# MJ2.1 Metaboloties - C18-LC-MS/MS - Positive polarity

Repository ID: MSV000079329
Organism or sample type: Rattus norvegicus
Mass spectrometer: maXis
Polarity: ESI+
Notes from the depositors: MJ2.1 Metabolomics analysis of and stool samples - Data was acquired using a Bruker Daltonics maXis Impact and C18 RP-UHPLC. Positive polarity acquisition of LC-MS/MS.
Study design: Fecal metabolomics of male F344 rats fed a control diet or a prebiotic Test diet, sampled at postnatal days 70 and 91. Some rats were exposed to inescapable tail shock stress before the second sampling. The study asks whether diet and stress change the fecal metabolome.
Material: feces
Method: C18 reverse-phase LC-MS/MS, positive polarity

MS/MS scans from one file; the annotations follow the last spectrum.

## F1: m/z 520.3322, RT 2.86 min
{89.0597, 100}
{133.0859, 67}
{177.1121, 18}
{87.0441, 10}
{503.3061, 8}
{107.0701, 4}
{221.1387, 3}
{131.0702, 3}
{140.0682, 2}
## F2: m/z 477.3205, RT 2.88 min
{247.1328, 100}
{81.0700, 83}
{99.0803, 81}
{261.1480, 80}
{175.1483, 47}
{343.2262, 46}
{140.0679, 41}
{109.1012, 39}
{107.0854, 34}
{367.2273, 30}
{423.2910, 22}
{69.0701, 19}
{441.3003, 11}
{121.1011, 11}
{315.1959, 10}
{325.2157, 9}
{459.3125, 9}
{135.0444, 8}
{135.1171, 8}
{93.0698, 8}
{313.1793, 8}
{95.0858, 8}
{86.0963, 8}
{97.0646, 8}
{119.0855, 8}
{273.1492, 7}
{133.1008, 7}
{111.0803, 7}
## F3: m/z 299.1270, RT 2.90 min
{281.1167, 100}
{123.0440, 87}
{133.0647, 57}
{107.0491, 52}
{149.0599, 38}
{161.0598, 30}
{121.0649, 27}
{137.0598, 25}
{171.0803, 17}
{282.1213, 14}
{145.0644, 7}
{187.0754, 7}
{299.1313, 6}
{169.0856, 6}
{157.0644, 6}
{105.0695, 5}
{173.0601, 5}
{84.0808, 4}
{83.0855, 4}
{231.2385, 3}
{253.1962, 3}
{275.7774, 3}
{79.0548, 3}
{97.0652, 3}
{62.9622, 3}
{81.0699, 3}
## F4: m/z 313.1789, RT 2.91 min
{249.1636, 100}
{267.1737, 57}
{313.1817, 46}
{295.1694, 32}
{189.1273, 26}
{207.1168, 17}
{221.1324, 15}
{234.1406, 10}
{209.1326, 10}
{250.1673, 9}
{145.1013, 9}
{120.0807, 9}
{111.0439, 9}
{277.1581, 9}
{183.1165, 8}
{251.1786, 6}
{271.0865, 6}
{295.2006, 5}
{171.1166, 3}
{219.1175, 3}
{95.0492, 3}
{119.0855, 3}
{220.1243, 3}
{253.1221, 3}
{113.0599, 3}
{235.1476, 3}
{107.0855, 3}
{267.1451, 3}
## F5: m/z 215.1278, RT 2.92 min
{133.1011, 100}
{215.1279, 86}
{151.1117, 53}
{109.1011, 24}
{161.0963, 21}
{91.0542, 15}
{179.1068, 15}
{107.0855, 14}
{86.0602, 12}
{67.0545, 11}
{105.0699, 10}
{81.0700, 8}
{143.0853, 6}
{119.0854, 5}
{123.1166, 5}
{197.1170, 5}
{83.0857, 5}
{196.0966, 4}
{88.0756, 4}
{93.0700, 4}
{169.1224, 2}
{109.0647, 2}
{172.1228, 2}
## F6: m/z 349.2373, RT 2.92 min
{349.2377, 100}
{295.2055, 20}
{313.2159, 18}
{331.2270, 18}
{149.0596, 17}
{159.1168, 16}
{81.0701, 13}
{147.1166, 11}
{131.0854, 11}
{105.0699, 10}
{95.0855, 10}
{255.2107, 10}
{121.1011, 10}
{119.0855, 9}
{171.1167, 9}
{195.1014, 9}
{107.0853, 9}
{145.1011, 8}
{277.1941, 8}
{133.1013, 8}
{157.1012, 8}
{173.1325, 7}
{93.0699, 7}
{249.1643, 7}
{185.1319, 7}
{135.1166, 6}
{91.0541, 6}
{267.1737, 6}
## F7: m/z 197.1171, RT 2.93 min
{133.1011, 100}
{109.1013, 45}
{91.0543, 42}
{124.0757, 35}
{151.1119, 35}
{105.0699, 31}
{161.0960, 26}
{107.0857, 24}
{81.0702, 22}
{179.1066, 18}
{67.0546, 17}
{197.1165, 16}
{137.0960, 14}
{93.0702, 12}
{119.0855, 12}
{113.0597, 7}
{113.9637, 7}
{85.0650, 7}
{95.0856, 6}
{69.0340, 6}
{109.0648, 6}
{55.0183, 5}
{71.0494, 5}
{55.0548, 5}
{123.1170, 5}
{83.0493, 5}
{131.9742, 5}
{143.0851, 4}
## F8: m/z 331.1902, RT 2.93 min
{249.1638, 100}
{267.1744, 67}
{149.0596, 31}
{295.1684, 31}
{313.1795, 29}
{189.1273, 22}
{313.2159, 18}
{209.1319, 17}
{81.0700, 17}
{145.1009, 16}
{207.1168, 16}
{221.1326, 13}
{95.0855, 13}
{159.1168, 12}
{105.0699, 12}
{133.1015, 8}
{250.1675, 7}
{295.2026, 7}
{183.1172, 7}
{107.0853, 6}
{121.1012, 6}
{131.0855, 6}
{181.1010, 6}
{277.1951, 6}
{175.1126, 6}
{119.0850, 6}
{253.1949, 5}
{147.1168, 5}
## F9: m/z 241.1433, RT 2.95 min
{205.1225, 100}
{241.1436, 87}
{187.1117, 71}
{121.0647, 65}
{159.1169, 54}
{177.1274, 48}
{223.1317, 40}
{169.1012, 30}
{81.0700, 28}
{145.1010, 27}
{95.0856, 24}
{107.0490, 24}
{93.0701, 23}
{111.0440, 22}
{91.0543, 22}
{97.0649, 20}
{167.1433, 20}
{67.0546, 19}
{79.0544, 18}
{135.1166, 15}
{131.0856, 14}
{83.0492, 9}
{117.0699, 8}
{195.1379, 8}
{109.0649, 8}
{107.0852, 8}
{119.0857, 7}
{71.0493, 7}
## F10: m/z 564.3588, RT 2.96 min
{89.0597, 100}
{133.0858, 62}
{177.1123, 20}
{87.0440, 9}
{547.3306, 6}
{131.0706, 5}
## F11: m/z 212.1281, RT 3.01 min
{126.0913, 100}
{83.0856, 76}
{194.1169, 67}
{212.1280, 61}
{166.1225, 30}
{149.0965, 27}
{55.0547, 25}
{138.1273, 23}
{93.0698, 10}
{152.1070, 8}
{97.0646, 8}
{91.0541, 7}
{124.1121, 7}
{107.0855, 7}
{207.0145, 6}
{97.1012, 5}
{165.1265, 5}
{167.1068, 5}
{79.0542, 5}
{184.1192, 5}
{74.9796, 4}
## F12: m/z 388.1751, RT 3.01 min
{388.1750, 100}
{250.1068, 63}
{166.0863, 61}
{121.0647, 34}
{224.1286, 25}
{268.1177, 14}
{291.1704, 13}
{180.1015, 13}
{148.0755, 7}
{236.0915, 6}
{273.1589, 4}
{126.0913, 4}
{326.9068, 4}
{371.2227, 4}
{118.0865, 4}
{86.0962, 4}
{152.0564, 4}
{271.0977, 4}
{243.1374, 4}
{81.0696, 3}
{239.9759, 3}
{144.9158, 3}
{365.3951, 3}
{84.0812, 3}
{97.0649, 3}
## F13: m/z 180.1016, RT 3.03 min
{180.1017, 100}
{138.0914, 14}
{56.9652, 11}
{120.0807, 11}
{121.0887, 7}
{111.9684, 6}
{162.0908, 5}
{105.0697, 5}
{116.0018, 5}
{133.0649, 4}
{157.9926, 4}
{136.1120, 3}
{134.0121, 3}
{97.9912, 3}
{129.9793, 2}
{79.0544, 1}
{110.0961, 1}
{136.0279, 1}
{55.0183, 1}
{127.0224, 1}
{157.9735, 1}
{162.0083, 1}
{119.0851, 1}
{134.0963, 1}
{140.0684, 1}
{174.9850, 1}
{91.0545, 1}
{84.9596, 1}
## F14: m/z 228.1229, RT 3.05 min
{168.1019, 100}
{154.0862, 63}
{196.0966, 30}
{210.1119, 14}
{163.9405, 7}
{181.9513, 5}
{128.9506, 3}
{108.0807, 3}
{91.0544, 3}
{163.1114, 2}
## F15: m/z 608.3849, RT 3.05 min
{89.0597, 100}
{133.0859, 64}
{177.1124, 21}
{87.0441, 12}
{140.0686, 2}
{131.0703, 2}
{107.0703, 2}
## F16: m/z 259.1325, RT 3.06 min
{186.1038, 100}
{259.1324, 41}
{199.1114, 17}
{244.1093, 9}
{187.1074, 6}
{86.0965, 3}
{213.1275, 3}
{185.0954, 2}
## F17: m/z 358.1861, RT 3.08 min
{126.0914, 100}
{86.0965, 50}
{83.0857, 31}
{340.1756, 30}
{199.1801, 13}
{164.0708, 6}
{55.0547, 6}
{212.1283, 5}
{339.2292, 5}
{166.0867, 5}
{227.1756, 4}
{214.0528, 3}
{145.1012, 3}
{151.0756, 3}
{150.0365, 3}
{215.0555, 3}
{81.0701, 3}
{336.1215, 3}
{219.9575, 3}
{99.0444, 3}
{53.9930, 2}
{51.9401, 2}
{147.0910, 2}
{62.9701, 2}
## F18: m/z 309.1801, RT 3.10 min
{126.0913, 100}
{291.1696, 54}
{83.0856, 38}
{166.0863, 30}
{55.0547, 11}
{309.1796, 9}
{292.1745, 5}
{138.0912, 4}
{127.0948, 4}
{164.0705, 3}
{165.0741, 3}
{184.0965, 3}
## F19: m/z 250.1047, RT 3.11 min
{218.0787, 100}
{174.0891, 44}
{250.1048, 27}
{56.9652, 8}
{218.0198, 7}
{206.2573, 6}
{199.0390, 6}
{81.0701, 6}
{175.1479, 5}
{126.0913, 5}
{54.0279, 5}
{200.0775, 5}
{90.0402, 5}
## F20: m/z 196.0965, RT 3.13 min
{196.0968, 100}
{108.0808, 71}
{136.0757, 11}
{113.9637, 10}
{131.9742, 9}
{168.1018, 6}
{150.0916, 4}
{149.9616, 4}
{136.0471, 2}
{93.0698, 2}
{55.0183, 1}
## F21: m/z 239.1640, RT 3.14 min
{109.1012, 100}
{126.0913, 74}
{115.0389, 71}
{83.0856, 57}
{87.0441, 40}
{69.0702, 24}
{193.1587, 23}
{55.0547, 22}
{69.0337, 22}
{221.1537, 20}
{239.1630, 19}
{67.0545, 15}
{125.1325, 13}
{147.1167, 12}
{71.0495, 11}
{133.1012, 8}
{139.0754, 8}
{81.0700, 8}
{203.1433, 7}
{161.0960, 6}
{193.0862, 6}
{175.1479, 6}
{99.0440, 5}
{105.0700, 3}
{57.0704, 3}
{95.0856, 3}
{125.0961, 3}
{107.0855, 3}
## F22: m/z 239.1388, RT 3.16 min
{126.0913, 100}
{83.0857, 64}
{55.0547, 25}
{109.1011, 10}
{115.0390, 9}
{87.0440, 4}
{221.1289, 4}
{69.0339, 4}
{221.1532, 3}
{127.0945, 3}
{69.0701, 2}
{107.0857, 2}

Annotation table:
F1 (520.3322): [M+NH4]+ of undecaethylene glycol (C22H46O12); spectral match. OCCOCCOCCOCCOCCOCCOCCOCCOCCOCCOCCO. (Organooxygen compounds)
F2 (477.3205): Composition C28H45O6+; not identified further.
F3 (299.1270): Assigned ions: 281.1167 C18H17O3+, 123.0440 C7H7O2+. Likely formula C18H18O4 ([M+H]+, ion C18H19O4+).
Candidates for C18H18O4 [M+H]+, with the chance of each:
Enterolactone, O=C1OCC(Cc2cccc(O)c2)C1Cc1cccc(O)c1: 41%
something else: 59%
F4 (313.1789): Composition C20H25O3+; not identified further.
F5 (215.1278): Fragments: 179.1068 C11H15O2+, 161.0963 C11H13O+, 151.1117 C10H15O+, 133.1011 C10H13+, 109.1011 C8H13+, 91.0542 C7H7+. Likely formula C11H18O4 ([M+H]+, ion C11H19O4+).
F6 (349.2373): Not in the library, but it fragments like pregnenolone (CC(=O)C1CCC2C3CC=C4CC(O)CCC4(C)C3CCC12C) offset by +31.9898 = +O2. That gives C21H32O4 ([M+H]+). The scaffold is a hypothesis.
F7 (197.1171): Composition C11H17O3+; not identified further.
F8 (331.1902): Composition C20H27O4+; not identified further.
F9 (241.1433): Likely formula C13H20O4 ([M+H]+, ion C13H21O4+).
F10 (564.3588): Fragment formulas: 133.0858 C6H13O3+, 89.0597 C4H9O2+. Neutral formula C24H50O13 ([M+NH4]+); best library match dodecaethylene glycol, SMILES OCCOCCOCCOCCOCCOCCOCCOCCOCCOCCOCCOCCO. Compound class: Organic oxygen compounds / Organooxygen compounds.
F11 (212.1281): Assigned ions: 194.1169 C11H16NO2+, 126.0913 C7H12NO+, 83.0856 C6H11+. Composition C11H18NO3+; not identified further.
F12 (388.1751): Composition C21H26NO6+; not identified further.
F13 (180.1016): Composition C10H14NO2+; not identified further. May be an in-source fragment.
F14 (228.1229): Composition C11H18NO4+; not identified further.
F15 (608.3849): Fragments: 177.1124 C8H17O4+, 133.0859 C6H13O3+, 89.0597 C4H9O2+. C26H54O14, seen as [M+NH4]+; assigned to HO-PEG13-OH, OCCOCCOCCOCCOCCOCCOCCOCCOCCOCCOCCOCCOCCO. Class: Organooxygen compounds.
Candidates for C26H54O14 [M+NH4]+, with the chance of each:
HO-PEG13-OH, OCCOCCOCCOCCOCCOCCOCCOCCOCCOCCOCCOCCOCCO: 97%
something else: 3%
F16 (259.1325): Composition C16H19O3+; not identified further.
F17 (358.1861): Level 4: C17H28NO7+.
F18 (309.1801): Level 4: C16H24N2O4 | [M+H]+.
F19 (250.1047): Main product ions: 218.0787 C10H13NNaO3+, 174.0891 C9H13NNaO+, 81.0701 C6H9+. Likely formula C11H17NO4 ([M+Na]+, ion C11H17NNaO4+).
F20 (196.0965): Likely formula C10H13NO3 ([M+H]+, ion C10H14NO3+).
Candidates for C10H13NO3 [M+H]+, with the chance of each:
3-(5-formyl-2,4-dimethyl-1H-pyrrol-3-yl)propanoic acid, Cc1[nH]c(C=O)c(C)c1CCC(=O)O: 47%
3-(2-formyl-4,5-dimethyl-1H-pyrrol-3-yl)propanoic acid, Cc1[nH]c(C=O)c(CCC(=O)O)c1C: 4%
3-(4-ethyl-5-formyl-1H-pyrrol-3-yl)propanoic acid, CCc1c(CCC(=O)O)c[nH]c1C=O: 3%
3-(3-formyl-2,4-dimethylpyrrol-1-yl)propanoic acid, Cc1cn(CCC(=O)O)c(C)c1C=O: 3%
something else: 43%
F21 (239.1640): Composition C14H23O3+; not identified further.
F22 (239.1388): Ion formula probably C12H19N2O3+.
